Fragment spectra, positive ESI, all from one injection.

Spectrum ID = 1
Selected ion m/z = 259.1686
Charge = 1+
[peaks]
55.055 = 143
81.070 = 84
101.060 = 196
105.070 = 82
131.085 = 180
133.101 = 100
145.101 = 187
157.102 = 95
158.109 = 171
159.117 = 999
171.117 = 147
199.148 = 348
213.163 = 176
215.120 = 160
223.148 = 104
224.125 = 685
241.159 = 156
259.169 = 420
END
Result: The ion is C17H23O2+. RT 4.9 min.
Peak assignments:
- 259.169: C17H23O2+ precursor
- 241.159: C17H21O+ (loss of H2O)
- 223.148: C17H19+ (loss of 2 H2O)
- 213.163: C16H21+ (loss of CH2O2)
- 199.148: C15H19+ (loss of C2H4O2)
- 171.117: C13H15+ (loss of C4H8O2)
- 159.117: C12H15+
- 158.109: C12H14+•
- 157.102: C12H13+
- 145.101: C11H13+
- 133.101: C10H13+
- 131.085: C10H11+
- 105.070: C8H9+
- 101.060: C5H9O2+
- 81.070: C6H9+
- 55.055: C4H7+

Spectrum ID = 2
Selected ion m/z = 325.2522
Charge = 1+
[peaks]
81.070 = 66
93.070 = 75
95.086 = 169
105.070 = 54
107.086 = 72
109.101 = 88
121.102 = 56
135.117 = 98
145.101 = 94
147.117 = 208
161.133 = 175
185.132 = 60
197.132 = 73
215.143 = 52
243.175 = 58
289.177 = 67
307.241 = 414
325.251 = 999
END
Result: The ion is C23H33O+. RT 4.6 min.
Peak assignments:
- 325.251: C23H33O+ precursor
- 307.241: C23H31+ (loss of H2O)
- 243.175: C17H23O+ (loss of C6H10)
- 215.143: C15H19O+
- 197.132: C15H17+
- 185.132: C14H17+
- 161.133: C12H17+
- 147.117: C11H15+
- 145.101: C11H13+
- 135.117: C10H15+
- 121.102: C9H13+
- 109.101: C8H13+
- 107.086: C8H11+
- 105.070: C8H9+
- 95.086: C7H11+
- 93.070: C7H9+
- 81.070: C6H9+

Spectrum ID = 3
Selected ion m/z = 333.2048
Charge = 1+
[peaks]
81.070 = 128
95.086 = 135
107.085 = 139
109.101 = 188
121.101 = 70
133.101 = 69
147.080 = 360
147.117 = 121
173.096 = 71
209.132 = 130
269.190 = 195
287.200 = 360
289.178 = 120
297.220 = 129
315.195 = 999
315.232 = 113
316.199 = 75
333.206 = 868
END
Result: C20H29O4+; most likely C20H28O4 as [M+H]+. No structure assigned. RT 4.7 min.
Ranked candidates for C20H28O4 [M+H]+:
- C=C1C(=O)C23CCC4C(C)(C(=O)O)CCCC4(C)C2CCC1(O)C3 (0.08)
- CC(C)(O)c1ccc2c(c1)C(O)CC1C(C)(C(=O)O)CCCC21C (0.08)
- 9-Hydroxy-15-oxokaur-16-en-19-oic acid, C=C1C(=O)C23CCC4C(C)(C(=O)O)CCCC4(C)C2(O)CCC1C3 (0.07)
- C=C1C(=O)C23CCC4C(C)(C(=O)O)CCCC4(C)C2C(O)CC1C3 (0.04)
- CC1(C(=O)O)CCCC2(C)C3CCC4(O)CC3(C=C4C=O)CCC12 (0.03)
- other (0.70)
Peak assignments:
- 333.206: C20H29O4+ precursor
- 315.195: C20H27O3+ (loss of H2O)
- 287.200: C19H27O2+ (loss of CH2O2)
- 269.190: C19H25O+ (loss of CH2O2 + H2O)
- 173.096: C12H13O+
- 147.117: C11H15+
- 147.080: C10H11O+
- 133.101: C10H13+
- 121.101: C9H13+
- 109.101: C8H13+
- 107.085: C8H11+
- 95.086: C7H11+
- 81.070: C6H9+

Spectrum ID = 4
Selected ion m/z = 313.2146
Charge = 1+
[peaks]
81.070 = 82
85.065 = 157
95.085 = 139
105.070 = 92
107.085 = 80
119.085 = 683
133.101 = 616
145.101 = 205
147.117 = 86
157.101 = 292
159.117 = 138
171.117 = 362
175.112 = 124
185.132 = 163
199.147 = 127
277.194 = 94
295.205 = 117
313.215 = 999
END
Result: Tentative composition C21H29O2+. RT 4.7 min.
Peak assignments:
- 313.215: C21H29O2+ precursor
- 295.205: C21H27O+ (loss of H2O)
- 277.194: C21H25+ (loss of 2 H2O)
- 199.147: C15H19+
- 185.132: C14H17+
- 175.112: C12H15O+
- 171.117: C13H15+
- 159.117: C12H15+
- 157.101: C12H13+
- 147.117: C11H15+
- 145.101: C11H13+
- 133.101: C10H13+
- 119.085: C9H11+
- 107.085: C8H11+
- 105.070: C8H9+
- 95.085: C7H11+
- 85.065: C5H9O+
- 81.070: C6H9+

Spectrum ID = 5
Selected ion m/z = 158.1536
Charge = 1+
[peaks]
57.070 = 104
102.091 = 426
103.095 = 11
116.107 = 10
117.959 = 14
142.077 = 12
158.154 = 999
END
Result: C9H20NO+; most likely C9H19NO as [M+H]+. No structure assigned. RT 4.6 min.
Peak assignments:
- 158.154: C9H20NO+ precursor
- 102.091: C5H12NO+ (loss of C4H8)
- 57.070: C4H9+

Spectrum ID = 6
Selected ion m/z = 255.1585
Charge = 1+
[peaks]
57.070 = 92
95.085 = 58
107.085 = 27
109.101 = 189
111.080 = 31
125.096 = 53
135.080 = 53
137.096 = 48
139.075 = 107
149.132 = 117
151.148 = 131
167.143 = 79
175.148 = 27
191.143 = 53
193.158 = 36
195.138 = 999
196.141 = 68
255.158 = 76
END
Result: The ion is C14H23O4+. RT 4.8 min.
Peak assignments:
- 255.158: C14H23O4+ precursor
- 195.138: C12H19O2+ (loss of C2H4O2)
- 191.143: C13H19O+ (loss of CH2O2 + H2O)
- 167.143: C11H19O+ (loss of C3H4O3)
- 151.148: C11H19+
- 149.132: C11H17+
- 139.075: C8H11O2+
- 137.096: C9H13O+
- 135.080: C9H11O+
- 125.096: C8H13O+
- 109.101: C8H13+
- 95.085: C7H11+
- 57.070: C4H9+

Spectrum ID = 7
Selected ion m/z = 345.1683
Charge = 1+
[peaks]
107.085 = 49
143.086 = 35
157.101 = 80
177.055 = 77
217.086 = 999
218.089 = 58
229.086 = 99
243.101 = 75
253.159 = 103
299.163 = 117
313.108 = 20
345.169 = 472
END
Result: C20H25O5+; most likely C20H24O5 as [M+H]+. No structure assigned. RT 4.6 min.
Ranked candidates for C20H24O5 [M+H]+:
- CC(C(=O)O)c1ccc2c(c1)C(=O)CC1C(C)(C(=O)O)CCCC21C (in silico) (0.19)
- CC1(C(=O)O)CCCC2(C)C3=C(CCC12)C(=O)C1=C(CC3)C(=O)OC1 (0.05)
- other (0.76)
Peak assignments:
- 345.169: C20H25O5+ precursor
- 299.163: C19H23O3+ (loss of CH2O2)
- 253.159: C18H21O+ (loss of C2H4O4)
- 243.101: C15H15O3+
- 229.086: C14H13O3+
- 217.086: C13H13O3+
- 177.055: C10H9O3+
- 157.101: C12H13+
- 107.085: C8H11+

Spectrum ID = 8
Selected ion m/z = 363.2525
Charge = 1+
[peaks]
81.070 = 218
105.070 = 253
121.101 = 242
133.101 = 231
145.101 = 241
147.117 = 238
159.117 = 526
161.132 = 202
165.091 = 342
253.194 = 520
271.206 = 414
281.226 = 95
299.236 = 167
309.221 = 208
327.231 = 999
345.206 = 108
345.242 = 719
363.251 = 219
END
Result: C22H35O4+; most likely C22H34O4 as [M+H]+. No structure assigned. RT 4.7 min.
Ranked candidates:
- Dinorhyocholic acid, CC(C(=O)O)C1CCC2C3C(O)C(O)C4CC(O)CCC4(C)C3CCC12C as [M+H-H2O]+ (0.12)
- CC1C(=O)OC2CC3C4CCC5CC(O)C(O)CC5(C)C4CCC3(C)C21 as [M+H]+ (0.09)
- CC(C(=O)O)C1CCC2C3CCC4CC(O)CCC4(C)C3C(=O)CC12C as [M+H]+ (0.08)
- Dinoravicholic acid, CC(C(=O)O)C1C(O)CC2C3C(O)CC4CC(O)CCC4(C)C3CCC21C as [M+H-H2O]+ (0.07)
- other (0.64)
Peak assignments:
- 363.251: C22H35O4+ precursor
- 345.242: C22H33O3+ (loss of H2O)
- 327.231: C22H31O2+ (loss of 2 H2O)
- 309.221: C22H29O+ (loss of 3 H2O)
- 299.236: C21H31O+ (loss of CH2O2 + H2O)
- 281.226: C21H29+ (loss of CH6O4)
- 271.206: C19H27O+ (loss of C3H8O3)
- 253.194: C19H25+
- 165.091: C10H13O2+
- 161.132: C12H17+
- 159.117: C12H15+
- 147.117: C11H15+
- 145.101: C11H13+
- 133.101: C10H13+
- 121.101: C9H13+
- 105.070: C8H9+
- 81.070: C6H9+

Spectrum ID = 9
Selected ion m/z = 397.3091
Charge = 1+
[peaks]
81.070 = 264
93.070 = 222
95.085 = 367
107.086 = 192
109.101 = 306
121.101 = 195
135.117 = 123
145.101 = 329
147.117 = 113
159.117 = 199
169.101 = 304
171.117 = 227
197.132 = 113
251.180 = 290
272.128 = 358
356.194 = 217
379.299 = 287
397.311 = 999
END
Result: The ion is C27H41O2+. RT 4.7 min.
Peak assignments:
- 397.311: C27H41O2+ precursor
- 379.299: C27H39O+ (loss of H2O)
- 251.180: C19H23+
- 197.132: C15H17+
- 171.117: C13H15+
- 169.101: C13H13+
- 159.117: C12H15+
- 147.117: C11H15+
- 145.101: C11H13+
- 135.117: C10H15+
- 121.101: C9H13+
- 109.101: C8H13+
- 107.086: C8H11+
- 95.085: C7H11+
- 93.070: C7H9+
- 81.070: C6H9+

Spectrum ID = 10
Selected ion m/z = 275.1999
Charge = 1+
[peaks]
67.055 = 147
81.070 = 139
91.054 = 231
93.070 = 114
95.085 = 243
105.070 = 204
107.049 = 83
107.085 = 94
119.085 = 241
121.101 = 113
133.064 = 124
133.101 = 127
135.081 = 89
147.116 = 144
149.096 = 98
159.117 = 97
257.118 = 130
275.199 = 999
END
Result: The ion is C18H27O2+. RT 4.8 min.
Peak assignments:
- 275.199: C18H27O2+ precursor
- 159.117: C12H15+
- 149.096: C10H13O+
- 147.116: C11H15+
- 135.081: C9H11O+
- 133.101: C10H13+
- 133.064: C9H9O+
- 121.101: C9H13+
- 119.085: C9H11+
- 107.085: C8H11+
- 107.049: C7H7O+
- 105.070: C8H9+
- 95.085: C7H11+
- 93.070: C7H9+
- 91.054: C7H7+
- 81.070: C6H9+
- 67.055: C5H7+

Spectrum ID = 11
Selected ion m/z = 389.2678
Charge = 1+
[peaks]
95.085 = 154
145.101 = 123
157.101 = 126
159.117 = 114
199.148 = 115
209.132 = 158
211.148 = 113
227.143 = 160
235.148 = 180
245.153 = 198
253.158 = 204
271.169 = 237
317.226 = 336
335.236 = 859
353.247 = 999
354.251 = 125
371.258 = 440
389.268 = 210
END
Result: The ion is C24H37O4+. Likely class: Steroids and steroid derivatives. RT 4.6 min.
Peak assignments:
- 389.268: C24H37O4+ precursor
- 371.258: C24H35O3+ (loss of H2O)
- 353.247: C24H33O2+ (loss of 2 H2O)
- 335.236: C24H31O+ (loss of 3 H2O)
- 317.226: C24H29+ (loss of H8O4)
- 271.169: C18H23O2+
- 245.153: C16H21O2+
- 227.143: C16H19O+
- 211.148: C16H19+
- 209.132: C16H17+
- 199.148: C15H19+
- 159.117: C12H15+
- 157.101: C12H13+
- 145.101: C11H13+
- 95.085: C7H11+

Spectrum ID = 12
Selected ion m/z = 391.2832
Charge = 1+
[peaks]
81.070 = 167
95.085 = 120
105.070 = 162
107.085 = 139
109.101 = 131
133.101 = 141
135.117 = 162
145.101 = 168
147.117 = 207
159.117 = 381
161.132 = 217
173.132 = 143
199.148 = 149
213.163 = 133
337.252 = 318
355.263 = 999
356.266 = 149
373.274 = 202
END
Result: C24H39O4+; most likely C24H38O4 as [M+H]+. No structure assigned. Likely class: Steroids and steroid derivatives. RT 4.5 min.
Ranked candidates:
- CC(CCC(=O)O)C1CCC2C3CC(=O)C4CC(O)CCC4(C)C3CCC12C as [M+H]+ (0.16)
- 3beta,7beta-Dihydroxychol-5-en-24-oic Acid, CC(CCC(=O)O)C1CCC2C3C(O)C=C4CC(O)CCC4(C)C3CCC12C as [M+H]+ (0.06)
- Muricholic acid, CC(CCC(=O)O)C1CCC2C3C(O)C(O)C4CC(O)CCC4(C)C3CCC12C as [M+H-H2O]+ (0.04)
- 12alpha-hydroxy-3-oxo-5beta-cholan-24-oate, CC(CCC(=O)O)C1CCC2C3CCC4CC(=O)CCC4(C)C3CC(O)C12C as [M+H]+ (0.04)
- other (0.70)
Peak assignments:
- 373.274: C24H37O3+ (loss of H2O)
- 355.263: C24H35O2+ (loss of 2 H2O)
- 337.252: C24H33O+ (loss of 3 H2O)
- 213.163: C16H21+
- 199.148: C15H19+
- 173.132: C13H17+
- 161.132: C12H17+
- 159.117: C12H15+
- 147.117: C11H15+
- 145.101: C11H13+
- 135.117: C10H15+
- 133.101: C10H13+
- 109.101: C8H13+
- 107.085: C8H11+
- 105.070: C8H9+
- 95.085: C7H11+
- 81.070: C6H9+

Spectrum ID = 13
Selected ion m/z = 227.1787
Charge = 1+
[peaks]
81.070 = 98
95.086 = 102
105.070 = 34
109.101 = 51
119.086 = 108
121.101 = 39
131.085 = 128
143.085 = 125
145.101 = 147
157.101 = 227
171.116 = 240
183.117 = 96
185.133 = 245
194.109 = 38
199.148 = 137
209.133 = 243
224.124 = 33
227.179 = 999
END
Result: The ion is C17H23+. RT 4.6 min.
Peak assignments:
- 227.179: C17H23+ precursor
- 199.148: C15H19+ (loss of C2H4)
- 185.133: C14H17+ (loss of C3H6)
- 183.117: C14H15+ (loss of C3H8)
- 171.116: C13H15+ (loss of C4H8)
- 157.101: C12H13+ (loss of C5H10)
- 145.101: C11H13+ (loss of C6H10)
- 143.085: C11H11+ (loss of C6H12)
- 131.085: C10H11+ (loss of C7H12)
- 121.101: C9H13+
- 119.086: C9H11+
- 109.101: C8H13+
- 105.070: C8H9+
- 95.086: C7H11+
- 81.070: C6H9+

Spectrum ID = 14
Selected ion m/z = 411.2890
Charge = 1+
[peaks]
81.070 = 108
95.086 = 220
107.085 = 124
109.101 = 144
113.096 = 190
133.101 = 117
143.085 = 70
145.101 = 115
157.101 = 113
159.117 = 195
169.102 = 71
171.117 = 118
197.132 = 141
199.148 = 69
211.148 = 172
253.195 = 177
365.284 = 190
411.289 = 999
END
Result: The ion is C27H39O3+. RT 4.6 min.
Peak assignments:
- 411.289: C27H39O3+ precursor
- 365.284: C26H37O+ (loss of CH2O2)
- 253.195: C19H25+
- 211.148: C16H19+
- 199.148: C15H19+
- 197.132: C15H17+
- 171.117: C13H15+
- 169.102: C13H13+
- 159.117: C12H15+
- 157.101: C12H13+
- 145.101: C11H13+
- 143.085: C11H11+
- 133.101: C10H13+
- 113.096: C7H13O+
- 109.101: C8H13+
- 107.085: C8H11+
- 95.086: C7H11+
- 81.070: C6H9+

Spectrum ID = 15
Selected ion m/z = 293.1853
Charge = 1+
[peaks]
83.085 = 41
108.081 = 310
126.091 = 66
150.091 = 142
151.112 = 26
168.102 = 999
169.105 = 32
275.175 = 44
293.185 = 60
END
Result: The ion is C16H25N2O3+. RT 4.9 min.
Peak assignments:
- 293.185: C16H25N2O3+ precursor
- 275.175: C16H23N2O2+ (loss of H2O)
- 168.102: C9H14NO2+
- 150.091: C9H12NO+
- 126.091: C7H12NO+
- 108.081: C7H10N+
- 83.085: C6H11+

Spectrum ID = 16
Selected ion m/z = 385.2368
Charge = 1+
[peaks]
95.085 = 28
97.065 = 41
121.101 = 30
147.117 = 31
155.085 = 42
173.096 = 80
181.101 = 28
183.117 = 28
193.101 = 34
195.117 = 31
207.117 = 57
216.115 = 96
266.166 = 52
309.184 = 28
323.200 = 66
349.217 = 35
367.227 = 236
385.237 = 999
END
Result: The ion is C24H33O4+. RT 4.9 min.
Peak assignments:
- 385.237: C24H33O4+ precursor
- 367.227: C24H31O3+ (loss of H2O)
- 349.217: C24H29O2+ (loss of 2 H2O)
- 323.200: C22H27O2+ (loss of C2H6O2)
- 309.184: C21H25O2+ (loss of C3H8O2)
- 266.166: C19H22O+•
- 216.115: C14H16O2+•
- 207.117: C16H15+
- 195.117: C15H15+
- 193.101: C15H13+
- 183.117: C14H15+
- 181.101: C14H13+
- 173.096: C12H13O+
- 155.085: C12H11+
- 147.117: C11H15+
- 121.101: C9H13+
- 97.065: C6H9O+
- 95.085: C7H11+

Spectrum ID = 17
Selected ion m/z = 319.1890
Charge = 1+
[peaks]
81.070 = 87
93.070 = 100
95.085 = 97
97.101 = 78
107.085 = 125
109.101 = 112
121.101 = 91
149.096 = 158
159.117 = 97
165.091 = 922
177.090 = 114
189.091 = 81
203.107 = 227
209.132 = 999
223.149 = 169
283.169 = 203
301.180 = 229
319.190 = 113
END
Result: The ion is C19H27O4+. RT 4.9 min.
Peak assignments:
- 319.190: C19H27O4+ precursor
- 301.180: C19H25O3+ (loss of H2O)
- 283.169: C19H23O2+ (loss of 2 H2O)
- 223.149: C17H19+ (loss of C2H8O4)
- 209.132: C16H17+
- 203.107: C13H15O2+
- 189.091: C12H13O2+
- 177.090: C11H13O2+
- 165.091: C10H13O2+
- 159.117: C12H15+
- 149.096: C10H13O+
- 121.101: C9H13+
- 109.101: C8H13+
- 107.085: C8H11+
- 97.101: C7H13+
- 95.085: C7H11+
- 93.070: C7H9+
- 81.070: C6H9+

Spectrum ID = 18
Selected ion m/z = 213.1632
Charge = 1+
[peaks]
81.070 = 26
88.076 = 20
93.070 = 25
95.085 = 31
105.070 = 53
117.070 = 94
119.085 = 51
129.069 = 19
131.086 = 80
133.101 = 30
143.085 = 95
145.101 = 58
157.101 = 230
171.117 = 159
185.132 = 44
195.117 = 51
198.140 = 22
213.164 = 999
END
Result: The ion is C16H21+. May be an in-source fragment. RT 4.5 min.
Peak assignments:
- 213.164: C16H21+ precursor
- 185.132: C14H17+ (loss of C2H4)
- 171.117: C13H15+ (loss of C3H6)
- 157.101: C12H13+ (loss of C4H8)
- 145.101: C11H13+ (loss of C5H8)
- 143.085: C11H11+ (loss of C5H10)
- 133.101: C10H13+ (loss of C6H8)
- 131.086: C10H11+ (loss of C6H10)
- 129.069: C10H9+ (loss of C6H12)
- 119.085: C9H11+ (loss of C7H10)
- 117.070: C9H9+ (loss of C7H12)
- 105.070: C8H9+
- 95.085: C7H11+
- 93.070: C7H9+
- 81.070: C6H9+

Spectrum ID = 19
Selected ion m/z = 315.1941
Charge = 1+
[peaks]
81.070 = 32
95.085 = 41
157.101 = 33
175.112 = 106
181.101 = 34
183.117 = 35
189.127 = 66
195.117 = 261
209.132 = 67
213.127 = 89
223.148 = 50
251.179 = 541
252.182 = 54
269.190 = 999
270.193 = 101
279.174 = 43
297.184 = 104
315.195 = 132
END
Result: The ion is C20H27O3+. RT 4.6 min.
Peak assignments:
- 315.195: C20H27O3+ precursor
- 297.184: C20H25O2+ (loss of H2O)
- 279.174: C20H23O+ (loss of 2 H2O)
- 269.190: C19H25O+ (loss of CH2O2)
- 251.179: C19H23+ (loss of CH2O2 + H2O)
- 223.148: C17H19+ (loss of C3H8O3)
- 213.127: C15H17O+
- 209.132: C16H17+
- 195.117: C15H15+
- 189.127: C13H17O+
- 175.112: C12H15O+
- 95.085: C7H11+

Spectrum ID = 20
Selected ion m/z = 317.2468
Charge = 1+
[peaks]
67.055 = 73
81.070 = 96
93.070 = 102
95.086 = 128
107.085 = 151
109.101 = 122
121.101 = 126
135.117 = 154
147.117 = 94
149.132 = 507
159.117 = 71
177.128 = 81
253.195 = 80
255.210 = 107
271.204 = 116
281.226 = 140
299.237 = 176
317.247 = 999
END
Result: The ion is C21H33O2+. Likely class: Steroids and steroid derivatives. RT 4.7 min.
Ranked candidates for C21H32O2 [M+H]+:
- CC(=O)C1=CCC2C3CCC4CC(O)CCC4(C)C3CCC12C (0.23)
- CC(=O)C1CC(=O)C2C3CCC4CCCCC4(C)C3CCC12C (0.03)
- other (0.74)
Peak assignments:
- 317.247: C21H33O2+ precursor
- 299.237: C21H31O+ (loss of H2O)
- 281.226: C21H29+ (loss of 2 H2O)
- 255.210: C19H27+ (loss of C2H6O2)
- 253.195: C19H25+ (loss of C2H8O2)
- 177.128: C12H17O+
- 159.117: C12H15+
- 149.132: C11H17+
- 147.117: C11H15+
- 135.117: C10H15+
- 121.101: C9H13+
- 109.101: C8H13+
- 107.085: C8H11+
- 95.086: C7H11+
- 93.070: C7H9+
- 81.070: C6H9+
- 67.055: C5H7+

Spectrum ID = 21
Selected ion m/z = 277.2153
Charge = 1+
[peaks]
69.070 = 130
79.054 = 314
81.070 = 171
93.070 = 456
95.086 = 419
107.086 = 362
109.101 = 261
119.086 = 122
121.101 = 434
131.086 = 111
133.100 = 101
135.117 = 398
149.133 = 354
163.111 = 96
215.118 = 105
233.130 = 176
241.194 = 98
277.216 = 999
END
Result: The ion is C18H29O2+. Likely class: Fatty Acyls. RT 4.7 min.
Peak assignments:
- 277.216: C18H29O2+ precursor
- 241.194: C18H25+ (loss of 2 H2O)
- 163.111: C11H15O+
- 149.133: C11H17+
- 135.117: C10H15+
- 133.100: C10H13+
- 131.086: C10H11+
- 121.101: C9H13+
- 119.086: C9H11+
- 109.101: C8H13+
- 107.086: C8H11+
- 95.086: C7H11+
- 93.070: C7H9+
- 81.070: C6H9+
- 79.054: C6H7+
- 69.070: C5H9+

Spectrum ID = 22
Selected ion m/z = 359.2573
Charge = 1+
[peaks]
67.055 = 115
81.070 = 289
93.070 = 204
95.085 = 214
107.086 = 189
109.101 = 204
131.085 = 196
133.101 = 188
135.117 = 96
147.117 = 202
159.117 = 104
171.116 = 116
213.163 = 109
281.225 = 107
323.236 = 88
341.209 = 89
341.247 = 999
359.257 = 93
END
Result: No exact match. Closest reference: Deoxycholic acid, CC(CCC(=O)O)C1CCC2C3CCC4CC(O)CCC4(C)C3CC(O)C12C ([M+H-H2O]+ 375.2894), shifted by -16.0313 (-CH4). Ion formula C23H35O3+. The scaffold is a hypothesis. RT 4.6 min.
Peak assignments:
- 359.257: C23H35O3+ precursor
- 341.247: C23H33O2+ (loss of H2O)
- 323.236: C23H31O+ (loss of 2 H2O)
- 171.116: C13H15+
- 159.117: C12H15+
- 147.117: C11H15+
- 135.117: C10H15+
- 133.101: C10H13+
- 131.085: C10H11+
- 109.101: C8H13+
- 107.086: C8H11+
- 95.085: C7H11+
- 93.070: C7H9+
- 81.070: C6H9+
- 67.055: C5H7+

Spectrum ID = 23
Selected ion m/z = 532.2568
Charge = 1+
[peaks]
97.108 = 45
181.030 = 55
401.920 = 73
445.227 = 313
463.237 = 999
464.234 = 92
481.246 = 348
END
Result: Unassigned. RT 4.9 min.

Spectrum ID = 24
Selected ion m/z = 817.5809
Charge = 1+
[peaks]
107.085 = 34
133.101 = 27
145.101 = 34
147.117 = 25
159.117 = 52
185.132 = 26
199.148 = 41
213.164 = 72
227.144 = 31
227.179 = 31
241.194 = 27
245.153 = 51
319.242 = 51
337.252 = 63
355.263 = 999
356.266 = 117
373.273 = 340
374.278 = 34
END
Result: The ion is C48H81O10+. Likely class: Steroids and steroid derivatives. RT 5.0 min.
Ranked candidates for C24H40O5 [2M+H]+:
- Muricholic acid, CC(CCC(=O)O)C1CCC2C3C(O)C(O)C4CC(O)CCC4(C)C3CCC12C (0.30)
- other (0.70)
Peak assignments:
- 373.273: C24H37O3+
- 355.263: C24H35O2+
- 337.252: C24H33O+
- 319.242: C24H31+
- 245.153: C16H21O2+
- 213.164: C16H21+
- 199.148: C15H19+
- 159.117: C12H15+

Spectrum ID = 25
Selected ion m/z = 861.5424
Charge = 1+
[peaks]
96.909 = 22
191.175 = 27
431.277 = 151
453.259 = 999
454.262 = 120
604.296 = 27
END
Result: Not annotated. RT 4.7 min.

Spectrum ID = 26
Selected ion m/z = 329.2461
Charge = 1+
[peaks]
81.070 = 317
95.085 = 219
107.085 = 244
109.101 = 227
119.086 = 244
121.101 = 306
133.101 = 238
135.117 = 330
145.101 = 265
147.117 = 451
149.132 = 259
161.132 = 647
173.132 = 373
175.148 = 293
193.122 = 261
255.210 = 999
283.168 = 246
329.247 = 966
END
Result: The ion is C22H33O2+. RT 4.6 min.
Peak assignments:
- 329.247: C22H33O2+ precursor
- 255.210: C19H27+ (loss of C3H6O2)
- 193.122: C12H17O2+
- 175.148: C13H19+
- 173.132: C13H17+
- 161.132: C12H17+
- 149.132: C11H17+
- 147.117: C11H15+
- 145.101: C11H13+
- 135.117: C10H15+
- 133.101: C10H13+
- 121.101: C9H13+
- 119.086: C9H11+
- 109.101: C8H13+
- 107.085: C8H11+
- 95.085: C7H11+
- 81.070: C6H9+

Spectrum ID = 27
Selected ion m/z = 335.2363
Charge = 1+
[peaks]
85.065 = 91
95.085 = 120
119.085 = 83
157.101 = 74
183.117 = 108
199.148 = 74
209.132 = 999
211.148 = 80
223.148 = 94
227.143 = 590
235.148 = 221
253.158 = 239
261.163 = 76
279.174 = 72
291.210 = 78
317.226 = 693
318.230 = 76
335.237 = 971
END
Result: Tentative composition C24H31O+. RT 4.6 min.
Peak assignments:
- 335.237: C24H31O+ precursor
- 317.226: C24H29+ (loss of H2O)
- 291.210: C22H27+ (loss of C2H4O)
- 279.174: C20H23O+ (loss of C4H8)
- 261.163: C20H21+ (loss of C4H10O)
- 253.158: C18H21O+ (loss of C6H10)
- 235.148: C18H19+
- 227.143: C16H19O+
- 223.148: C17H19+
- 211.148: C16H19+
- 209.132: C16H17+
- 199.148: C15H19+
- 183.117: C14H15+
- 157.101: C12H13+
- 119.085: C9H11+
- 95.085: C7H11+
- 85.065: C5H9O+

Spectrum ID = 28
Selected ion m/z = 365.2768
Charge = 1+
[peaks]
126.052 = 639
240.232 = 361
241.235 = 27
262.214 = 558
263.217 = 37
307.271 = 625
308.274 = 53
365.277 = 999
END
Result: Lauramidopropyl betaine, CCCCCCCCCCCC(=O)NCCC[N+](C)(C)CC(=O)[O-] or a close isomer (C19H38N2O3, [M+Na]+). Likely class: Carboxylic acids and derivatives. RT 4.9 min.
Ranked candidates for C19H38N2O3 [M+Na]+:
- Lauramidopropyl betaine, CCCCCCCCCCCC(=O)NCCC[N+](C)(C)CC(=O)[O-] (0.94)
- other (0.06)
Peak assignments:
- 365.277: C19H38N2NaO3+ precursor
- 307.271: C17H36N2NaO+ (loss of C2H2O2)
- 262.214: C15H29NNaO+
- 240.232: C15H30NO+
- 126.052: C4H9NNaO2+

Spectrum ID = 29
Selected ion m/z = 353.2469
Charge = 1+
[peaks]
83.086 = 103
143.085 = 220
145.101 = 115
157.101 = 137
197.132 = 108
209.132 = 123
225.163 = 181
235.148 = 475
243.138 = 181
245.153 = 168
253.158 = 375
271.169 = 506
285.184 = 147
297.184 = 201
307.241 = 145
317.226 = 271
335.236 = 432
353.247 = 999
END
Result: The ion is C24H33O2+. RT 4.6 min.
Peak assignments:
- 353.247: C24H33O2+ precursor
- 335.236: C24H31O+ (loss of H2O)
- 317.226: C24H29+ (loss of 2 H2O)
- 307.241: C23H31+ (loss of CH2O2)
- 297.184: C20H25O2+ (loss of C4H8)
- 285.184: C19H25O2+ (loss of C5H8)
- 271.169: C18H23O2+ (loss of C6H10)
- 253.158: C18H21O+
- 245.153: C16H21O2+
- 243.138: C16H19O2+
- 235.148: C18H19+
- 225.163: C17H21+
- 209.132: C16H17+
- 197.132: C15H17+
- 157.101: C12H13+
- 145.101: C11H13+
- 143.085: C11H11+
- 83.086: C6H11+

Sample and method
Species: Rattus norvegicus
Instrument: Q Exactive
Preparation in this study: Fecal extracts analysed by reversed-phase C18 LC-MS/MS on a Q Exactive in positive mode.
Sample: setting: normal light-dark cycle; material: feces; treatment: prebiotic diet
Data set: ONR Primary - Rat - fecal
Accession: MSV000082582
